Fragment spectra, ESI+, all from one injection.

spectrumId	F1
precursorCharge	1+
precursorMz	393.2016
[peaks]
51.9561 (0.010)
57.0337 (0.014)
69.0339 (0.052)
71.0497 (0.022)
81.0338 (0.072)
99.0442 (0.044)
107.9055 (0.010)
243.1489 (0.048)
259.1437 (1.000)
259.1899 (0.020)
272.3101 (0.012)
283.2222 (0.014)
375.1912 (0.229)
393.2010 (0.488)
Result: Ion C20H29N2O6+, likely [M+H]+ of C20H28N2O6; structure open. Class: Diazanaphthalenes. tR 3.0 min.
Annotated peaks: 393.2010 C20H29N2O6+ precursor | 375.1912 C20H27N2O5+ (H2O lost) | 259.1437 C15H19N2O2+ | 243.1489 C15H19N2O+ | 99.0442 C5H7O2+ | 81.0338 C5H5O+ | 69.0339 C4H5O+
Ranked candidates for C20H28N2O6 [M+H]+: Hunanamycin A, Cc1cc2c3c(c1C)C(C)(C)CCn3c(=O)c(=O)n2CC(O)C(O)C(O)CO (49%) | Cc1cc2nc(OCC(O)C(O)C(O)CO)c(=O)n3c2c(c1C)C(C)(C)CC3 (17%) | other (34%)

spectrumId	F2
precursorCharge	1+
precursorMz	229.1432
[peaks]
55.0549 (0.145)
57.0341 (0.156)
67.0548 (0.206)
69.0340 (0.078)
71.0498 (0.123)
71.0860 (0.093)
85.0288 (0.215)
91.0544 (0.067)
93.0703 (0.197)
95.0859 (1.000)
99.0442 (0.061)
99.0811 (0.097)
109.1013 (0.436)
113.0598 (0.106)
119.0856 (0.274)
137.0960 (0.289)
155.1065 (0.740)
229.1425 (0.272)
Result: Ion C12H21O4+, likely [M+H]+ of C12H20O4; structure open. tR 3.0 min.
Annotated peaks: 229.1425 C12H21O4+ precursor | 155.1065 C9H15O2+ (C3H6O2 lost) | 137.0960 C9H13O+ (C3H8O3 lost) | 119.0856 C9H11+ | 113.0598 C6H9O2+ | 109.1013 C8H13+ | 99.0811 C6H11O+ | 99.0442 C5H7O2+ | 95.0859 C7H11+ | 93.0703 C7H9+ | 91.0544 C7H7+ | 85.0288 C4H5O2+ | 71.0860 C5H11+ | 71.0498 C4H7O+ | 69.0340 C4H5O+ | 67.0548 C5H7+ | 57.0341 C3H5O+ | 55.0549 C4H7+

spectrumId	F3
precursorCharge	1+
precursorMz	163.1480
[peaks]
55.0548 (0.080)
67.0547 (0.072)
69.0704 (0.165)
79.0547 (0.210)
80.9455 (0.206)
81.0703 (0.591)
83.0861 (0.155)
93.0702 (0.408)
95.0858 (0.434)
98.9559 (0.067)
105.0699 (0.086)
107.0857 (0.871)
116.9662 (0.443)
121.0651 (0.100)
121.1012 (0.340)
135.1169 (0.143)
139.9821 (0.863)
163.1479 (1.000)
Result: The ion is C12H19+. tR 3.0 min.
Annotated peaks: 163.1479 C12H19+ precursor | 135.1169 C10H15+ (C2H4 lost) | 121.1012 C9H13+ (C3H6 lost) | 107.0857 C8H11+ (C4H8 lost) | 105.0699 C8H9+ (C4H10 lost) | 95.0858 C7H11+ (C5H8 lost) | 93.0702 C7H9+ (C5H10 lost) | 83.0861 C6H11+ (C6H8 lost) | 81.0703 C6H9+ (C6H10 lost) | 79.0547 C6H7+ (C6H12 lost) | 69.0704 C5H9+ (C7H10 lost) | 67.0547 C5H7+ (C7H12 lost) | 55.0548 C4H7+

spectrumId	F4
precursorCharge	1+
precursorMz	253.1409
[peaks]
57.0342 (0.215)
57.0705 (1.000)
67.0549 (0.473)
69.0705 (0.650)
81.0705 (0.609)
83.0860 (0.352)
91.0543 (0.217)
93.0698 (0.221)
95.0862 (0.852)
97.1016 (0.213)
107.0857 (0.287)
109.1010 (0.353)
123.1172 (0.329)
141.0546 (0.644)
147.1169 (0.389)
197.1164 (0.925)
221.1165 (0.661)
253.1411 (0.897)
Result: The ion is C12H22NaO4+. This ion alone may not settle the call. tR 3.0 min.
Annotated peaks: 253.1411 C12H22NaO4+ precursor | 147.1169 C11H15+ | 141.0546 C7H9O3+ | 123.1172 C9H15+ | 109.1010 C8H13+ | 107.0857 C8H11+ | 97.1016 C7H13+ | 95.0862 C7H11+ | 93.0698 C7H9+ | 91.0543 C7H7+ | 83.0860 C6H11+ | 81.0705 C6H9+ | 69.0705 C5H9+ | 67.0549 C5H7+ | 57.0705 C4H9+ | 57.0342 C3H5O+

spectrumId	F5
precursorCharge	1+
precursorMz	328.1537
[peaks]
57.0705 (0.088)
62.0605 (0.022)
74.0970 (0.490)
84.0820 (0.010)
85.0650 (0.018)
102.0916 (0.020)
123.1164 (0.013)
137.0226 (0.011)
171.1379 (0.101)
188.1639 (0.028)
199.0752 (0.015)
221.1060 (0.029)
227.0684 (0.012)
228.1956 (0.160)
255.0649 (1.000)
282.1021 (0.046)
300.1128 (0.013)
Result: The ion is C19H22NO4+. tR 3.0 min.
Annotated peaks: 255.0649 C15H11O4+ (C4H11N lost) | 57.0705 C4H9+

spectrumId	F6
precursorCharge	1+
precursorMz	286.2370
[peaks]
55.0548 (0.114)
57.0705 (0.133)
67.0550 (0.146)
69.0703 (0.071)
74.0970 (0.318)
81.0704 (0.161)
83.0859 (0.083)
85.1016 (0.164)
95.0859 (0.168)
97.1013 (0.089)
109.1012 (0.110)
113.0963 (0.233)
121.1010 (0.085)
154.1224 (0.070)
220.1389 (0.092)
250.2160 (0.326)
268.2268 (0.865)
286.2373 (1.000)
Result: The ion is C16H32NO3+. tR 3.0 min.
Annotated peaks: 286.2373 C16H32NO3+ precursor | 268.2268 C16H30NO2+ (H2O lost) | 154.1224 C9H16NO+ | 121.1010 C9H13+ | 113.0963 C7H13O+ | 109.1012 C8H13+ | 97.1013 C7H13+ | 95.0859 C7H11+ | 85.1016 C6H13+ | 83.0859 C6H11+ | 81.0704 C6H9+ | 74.0970 C4H12N+ | 69.0703 C5H9+ | 67.0550 C5H7+ | 57.0705 C4H9+ | 55.0548 C4H7+

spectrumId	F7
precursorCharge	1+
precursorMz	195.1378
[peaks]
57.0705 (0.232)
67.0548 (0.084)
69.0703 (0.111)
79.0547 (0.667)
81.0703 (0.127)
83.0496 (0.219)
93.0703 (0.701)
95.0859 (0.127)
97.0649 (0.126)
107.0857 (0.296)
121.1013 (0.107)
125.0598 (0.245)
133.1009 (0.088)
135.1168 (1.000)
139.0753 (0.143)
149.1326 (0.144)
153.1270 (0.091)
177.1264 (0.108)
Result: The ion is C12H19O2+. tR 3.1 min.
Annotated peaks: 153.1270 C10H17O+ (C2H2O lost) | 149.1326 C11H17+ (CH2O2 lost) | 139.0753 C8H11O2+ (C4H8 lost) | 135.1168 C10H15+ (C2H4O2 lost) | 133.1009 C10H13+ (C2H6O2 lost) | 125.0598 C7H9O2+ (C5H10 lost) | 121.1013 C9H13+ (C3H6O2 lost) | 107.0857 C8H11+ (C4H8O2 lost) | 97.0649 C6H9O+ (C6H10O lost) | 95.0859 C7H11+ | 93.0703 C7H9+ | 83.0496 C5H7O+ | 81.0703 C6H9+ | 79.0547 C6H7+ | 69.0703 C5H9+ | 67.0548 C5H7+ | 57.0705 C4H9+

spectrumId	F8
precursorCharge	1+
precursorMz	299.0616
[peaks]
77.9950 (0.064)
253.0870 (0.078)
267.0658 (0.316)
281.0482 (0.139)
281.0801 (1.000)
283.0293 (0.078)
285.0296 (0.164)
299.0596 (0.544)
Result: No annotation. tR 3.1 min.

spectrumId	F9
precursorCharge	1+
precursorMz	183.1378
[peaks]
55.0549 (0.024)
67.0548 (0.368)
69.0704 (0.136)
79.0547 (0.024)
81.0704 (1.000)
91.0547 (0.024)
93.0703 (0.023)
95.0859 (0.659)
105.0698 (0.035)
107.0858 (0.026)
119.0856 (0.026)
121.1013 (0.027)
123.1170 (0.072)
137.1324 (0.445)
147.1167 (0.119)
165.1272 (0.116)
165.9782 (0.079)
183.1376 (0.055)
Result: The ion is C11H19O2+. tR 3.1 min.
Annotated peaks: 183.1376 C11H19O2+ precursor | 165.1272 C11H17O+ (H2O lost) | 147.1167 C11H15+ (2 H2O lost) | 137.1324 C10H17+ (CH2O2 lost) | 123.1170 C9H15+ (C2H4O2 lost) | 95.0859 C7H11+ (C4H8O2 lost) | 81.0704 C6H9+ | 69.0704 C5H9+ | 67.0548 C5H7+

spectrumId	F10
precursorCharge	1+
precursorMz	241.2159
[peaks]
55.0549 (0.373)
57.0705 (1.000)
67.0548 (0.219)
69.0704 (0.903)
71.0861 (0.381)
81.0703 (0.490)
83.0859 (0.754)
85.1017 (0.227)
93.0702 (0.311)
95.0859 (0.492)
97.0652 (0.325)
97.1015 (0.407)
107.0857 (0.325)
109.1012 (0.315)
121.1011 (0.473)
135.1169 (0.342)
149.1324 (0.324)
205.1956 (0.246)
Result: The ion is C15H29O2+. tR 3.2 min.
Annotated peaks: 205.1956 C15H25+ (2 H2O lost) | 121.1011 C9H13+ | 109.1012 C8H13+ | 107.0857 C8H11+ | 97.1015 C7H13+ | 97.0652 C6H9O+ | 95.0859 C7H11+ | 93.0702 C7H9+ | 85.1017 C6H13+ | 83.0859 C6H11+ | 81.0703 C6H9+ | 71.0861 C5H11+ | 69.0704 C5H9+ | 67.0548 C5H7+ | 57.0705 C4H9+ | 55.0549 C4H7+

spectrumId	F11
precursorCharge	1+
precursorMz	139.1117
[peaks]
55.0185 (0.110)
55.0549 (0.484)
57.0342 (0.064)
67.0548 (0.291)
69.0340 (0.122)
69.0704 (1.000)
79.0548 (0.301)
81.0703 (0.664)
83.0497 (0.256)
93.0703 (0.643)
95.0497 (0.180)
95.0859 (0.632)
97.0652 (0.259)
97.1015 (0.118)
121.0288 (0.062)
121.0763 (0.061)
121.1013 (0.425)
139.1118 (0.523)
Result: The ion is C9H15O+. tR 3.2 min.
Annotated peaks: 139.1118 C9H15O+ precursor | 121.1013 C9H13+ (H2O lost) | 97.1015 C7H13+ (C2H2O lost) | 97.0652 C6H9O+ (C3H6 lost) | 95.0859 C7H11+ (C2H4O lost) | 95.0497 C6H7O+ (C3H8 lost) | 93.0703 C7H9+ (C2H6O lost) | 83.0497 C5H7O+ (C4H8 lost) | 81.0703 C6H9+ (C3H6O lost) | 79.0548 C6H7+ (C3H8O lost) | 69.0704 C5H9+ (C4H6O lost) | 69.0340 C4H5O+ (C5H10 lost) | 67.0548 C5H7+ (C4H8O lost) | 57.0342 C3H5O+ (C6H10 lost) | 55.0549 C4H7+ (C5H8O lost) | 55.0185 C3H3O+ (C6H12 lost)

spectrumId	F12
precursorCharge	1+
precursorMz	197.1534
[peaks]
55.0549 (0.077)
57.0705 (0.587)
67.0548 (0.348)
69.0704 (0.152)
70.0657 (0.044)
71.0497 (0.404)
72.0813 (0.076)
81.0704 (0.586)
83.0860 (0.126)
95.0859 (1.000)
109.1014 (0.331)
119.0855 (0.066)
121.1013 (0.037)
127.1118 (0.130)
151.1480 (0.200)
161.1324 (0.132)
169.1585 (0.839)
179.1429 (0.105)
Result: The ion is C12H21O2+. tR 3.2 min.
Annotated peaks: 179.1429 C12H19O+ (H2O lost) | 169.1585 C11H21O+ (CO lost) | 161.1324 C12H17+ (2 H2O lost) | 151.1480 C11H19+ (CH2O2 lost) | 127.1118 C8H15O+ (C4H6O lost) | 119.0855 C9H11+ (C3H10O2 lost) | 109.1014 C8H13+ (C4H8O2 lost) | 95.0859 C7H11+ | 83.0860 C6H11+ | 81.0704 C6H9+ | 71.0497 C4H7O+ | 69.0704 C5H9+ | 67.0548 C5H7+ | 57.0705 C4H9+ | 55.0549 C4H7+

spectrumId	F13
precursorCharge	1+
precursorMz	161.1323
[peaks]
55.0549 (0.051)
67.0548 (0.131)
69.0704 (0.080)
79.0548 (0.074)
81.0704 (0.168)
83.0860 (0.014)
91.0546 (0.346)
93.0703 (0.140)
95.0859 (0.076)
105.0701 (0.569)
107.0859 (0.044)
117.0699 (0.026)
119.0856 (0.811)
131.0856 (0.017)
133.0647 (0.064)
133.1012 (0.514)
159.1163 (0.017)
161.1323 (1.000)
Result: The ion is C12H17+. tR 3.3 min.
Annotated peaks: 161.1323 C12H17+ precursor | 133.1012 C10H13+ (C2H4 lost) | 119.0856 C9H11+ (C3H6 lost) | 107.0859 C8H11+ (C4H6 lost) | 105.0701 C8H9+ (C4H8 lost) | 95.0859 C7H11+ (C5H6 lost) | 93.0703 C7H9+ (C5H8 lost) | 91.0546 C7H7+ (C5H10 lost) | 81.0704 C6H9+ (C6H8 lost) | 79.0548 C6H7+ (C6H10 lost) | 69.0704 C5H9+ (C7H8 lost) | 67.0548 C5H7+ (C7H10 lost) | 55.0549 C4H7+

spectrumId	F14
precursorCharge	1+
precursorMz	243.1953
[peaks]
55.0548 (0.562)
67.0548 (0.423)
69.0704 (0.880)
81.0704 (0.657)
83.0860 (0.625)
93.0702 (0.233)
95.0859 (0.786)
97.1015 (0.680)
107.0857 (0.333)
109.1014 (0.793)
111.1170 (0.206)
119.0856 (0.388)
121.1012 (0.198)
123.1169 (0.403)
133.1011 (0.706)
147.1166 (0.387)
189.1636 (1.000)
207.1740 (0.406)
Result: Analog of 12-Hydroxy lauric acid (O=C(O)CCCCCCCCCCCO); mass difference +26.0157, +C2H2. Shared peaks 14, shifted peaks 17. Ion C14H27O3+, neutral C14H26O3. Likely change: C2H2 more (two carbons and a double bond). The link is tentative. tR 3.3 min.
Annotated peaks: 207.1740 C14H23O+ (2 H2O lost) | 189.1636 C14H21+ (3 H2O lost) | 147.1166 C11H15+ (C3H12O3 lost) | 133.1011 C10H13+ | 123.1169 C9H15+ | 121.1012 C9H13+ | 119.0856 C9H11+ | 111.1170 C8H15+ | 109.1014 C8H13+ | 107.0857 C8H11+ | 97.1015 C7H13+ | 95.0859 C7H11+ | 93.0702 C7H9+ | 83.0860 C6H11+ | 81.0704 C6H9+ | 69.0704 C5H9+ | 67.0548 C5H7+ | 55.0548 C4H7+

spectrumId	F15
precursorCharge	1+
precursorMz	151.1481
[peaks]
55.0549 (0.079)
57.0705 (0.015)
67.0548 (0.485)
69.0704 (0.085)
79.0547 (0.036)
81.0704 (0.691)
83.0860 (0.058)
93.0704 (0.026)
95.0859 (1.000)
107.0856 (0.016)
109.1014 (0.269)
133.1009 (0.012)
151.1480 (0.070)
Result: The ion is C11H19+. tR 3.3 min.
Annotated peaks: 151.1480 C11H19+ precursor | 109.1014 C8H13+ (C3H6 lost) | 95.0859 C7H11+ (C4H8 lost) | 83.0860 C6H11+ (C5H8 lost) | 81.0704 C6H9+ (C5H10 lost) | 69.0704 C5H9+ (C6H10 lost) | 67.0548 C5H7+ (C6H12 lost) | 55.0549 C4H7+ (C7H12 lost)

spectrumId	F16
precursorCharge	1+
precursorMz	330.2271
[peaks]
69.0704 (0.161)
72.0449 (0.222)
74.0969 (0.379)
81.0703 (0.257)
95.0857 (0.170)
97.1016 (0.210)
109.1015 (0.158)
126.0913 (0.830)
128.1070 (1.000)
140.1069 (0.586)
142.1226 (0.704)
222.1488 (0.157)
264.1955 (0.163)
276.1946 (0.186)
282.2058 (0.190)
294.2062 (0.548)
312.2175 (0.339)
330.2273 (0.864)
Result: The ion is C17H32NO5+. tR 3.3 min.
Annotated peaks: 330.2273 C17H32NO5+ precursor | 312.2175 C17H30NO4+ (H2O lost) | 294.2062 C17H28NO3+ (2 H2O lost) | 264.1955 C16H26NO2+ (CH6O3 lost) | 142.1226 C8H16NO+ | 140.1069 C8H14NO+ | 128.1070 C7H14NO+ | 126.0913 C7H12NO+ | 109.1015 C8H13+ | 97.1016 C7H13+ | 95.0857 C7H11+ | 81.0703 C6H9+ | 74.0969 C4H12N+ | 72.0449 C3H6NO+ | 69.0704 C5H9+

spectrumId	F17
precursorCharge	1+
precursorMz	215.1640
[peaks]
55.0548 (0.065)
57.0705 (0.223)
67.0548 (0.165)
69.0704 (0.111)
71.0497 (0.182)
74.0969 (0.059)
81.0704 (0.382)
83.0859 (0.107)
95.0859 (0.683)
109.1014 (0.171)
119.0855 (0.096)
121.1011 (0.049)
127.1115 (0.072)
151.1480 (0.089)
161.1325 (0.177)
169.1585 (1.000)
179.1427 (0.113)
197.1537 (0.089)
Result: Ion C12H23O3+, likely [M+H]+ of C12H22O3; structure open. tR 3.3 min.
Annotated peaks: 197.1537 C12H21O2+ (H2O lost) | 179.1427 C12H19O+ (2 H2O lost) | 169.1585 C11H21O+ (CH2O2 lost) | 161.1325 C12H17+ (3 H2O lost) | 151.1480 C11H19+ (CH2O2 + H2O lost) | 127.1115 C8H15O+ (C4H8O2 lost) | 121.1011 C9H13+ (C3H10O3 lost) | 119.0855 C9H11+ (C3H12O3 lost) | 109.1014 C8H13+ | 95.0859 C7H11+ | 83.0859 C6H11+ | 81.0704 C6H9+ | 71.0497 C4H7O+ | 69.0704 C5H9+ | 67.0548 C5H7+ | 57.0705 C4H9+ | 55.0548 C4H7+
Ranked candidates for C12H22O3 [M+H]+: 5-oxododecanoic Acid, CCCCCCCC(=O)CCCC(=O)O (41%) | other (59%)

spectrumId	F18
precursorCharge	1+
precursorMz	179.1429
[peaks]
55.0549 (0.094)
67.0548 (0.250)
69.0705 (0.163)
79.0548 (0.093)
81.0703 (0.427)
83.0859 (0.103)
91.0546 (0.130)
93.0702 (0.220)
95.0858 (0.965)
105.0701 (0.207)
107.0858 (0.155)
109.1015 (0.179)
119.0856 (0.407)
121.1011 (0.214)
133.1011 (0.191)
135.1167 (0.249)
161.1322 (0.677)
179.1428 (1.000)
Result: Level 3: related to the [M+H-2H2O]+ ion of 10-Hydroxydecanoic acid, O=C(O)CCCCCCCCCO, with +C2H2 (+26.0157 Da). (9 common, 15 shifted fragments) Ion formula C12H19O+. Likely change: C2H2 more (two carbons and a double bond). The formula is firmer than the structure. tR 3.3 min.
Annotated peaks: 179.1428 C12H19O+ precursor | 161.1322 C12H17+ (H2O lost) | 135.1167 C10H15+ (C2H4O lost) | 133.1011 C10H13+ (C2H6O lost) | 121.1011 C9H13+ (C3H6O lost) | 119.0856 C9H11+ (C3H8O lost) | 109.1015 C8H13+ (C4H6O lost) | 107.0858 C8H11+ (C4H8O lost) | 105.0701 C8H9+ (C4H10O lost) | 95.0858 C7H11+ (C5H8O lost) | 93.0702 C7H9+ (C5H10O lost) | 91.0546 C7H7+ (C5H12O lost) | 83.0859 C6H11+ (C6H8O lost) | 81.0703 C6H9+ (C6H10O lost) | 79.0548 C6H7+ | 69.0705 C5H9+ | 67.0548 C5H7+ | 55.0549 C4H7+

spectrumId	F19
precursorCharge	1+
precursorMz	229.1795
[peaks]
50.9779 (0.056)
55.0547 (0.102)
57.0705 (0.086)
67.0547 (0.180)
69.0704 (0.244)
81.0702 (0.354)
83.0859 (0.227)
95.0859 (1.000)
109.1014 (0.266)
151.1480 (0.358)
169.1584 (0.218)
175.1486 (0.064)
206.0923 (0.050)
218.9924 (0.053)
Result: Ion C13H25O3+, likely [M+H]+ of C13H24O3; structure open. tR 3.3 min.
Annotated peaks: 175.1486 C13H19+ (3 H2O lost) | 169.1584 C11H21O+ (C2H4O2 lost) | 151.1480 C11H19+ (C2H6O3 lost) | 109.1014 C8H13+ | 95.0859 C7H11+ | 83.0859 C6H11+ | 81.0702 C6H9+ | 69.0704 C5H9+ | 67.0547 C5H7+ | 57.0705 C4H9+ | 55.0547 C4H7+

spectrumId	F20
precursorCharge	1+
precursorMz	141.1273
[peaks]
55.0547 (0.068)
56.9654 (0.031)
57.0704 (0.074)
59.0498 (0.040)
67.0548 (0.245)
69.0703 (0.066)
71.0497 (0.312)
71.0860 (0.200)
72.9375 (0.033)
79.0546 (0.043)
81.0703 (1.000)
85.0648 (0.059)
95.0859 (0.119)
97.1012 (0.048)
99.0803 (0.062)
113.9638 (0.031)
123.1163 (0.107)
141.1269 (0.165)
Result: The ion is C9H17O+. Class: Organooxygen compounds. tR 3.4 min.
Annotated peaks: 141.1269 C9H17O+ precursor | 123.1163 C9H15+ (H2O lost) | 99.0803 C6H11O+ (C3H6 lost) | 97.1012 C7H13+ (C2H4O lost) | 95.0859 C7H11+ (C2H6O lost) | 85.0648 C5H9O+ (C4H8 lost) | 81.0703 C6H9+ (C3H8O lost) | 79.0546 C6H7+ (C3H10O lost) | 71.0860 C5H11+ (C4H6O lost) | 71.0497 C4H7O+ (C5H10 lost) | 69.0703 C5H9+ (C4H8O lost) | 67.0548 C5H7+ (C4H10O lost) | 59.0498 C3H7O+ (C6H10 lost) | 57.0704 C4H9+ (C5H8O lost) | 55.0547 C4H7+ (C5H10O lost)

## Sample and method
Source: Streptomyces sp.
Instrument: Q Exactive HF
Project: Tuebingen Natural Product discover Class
Tags: Natural compounds, Streptomyces
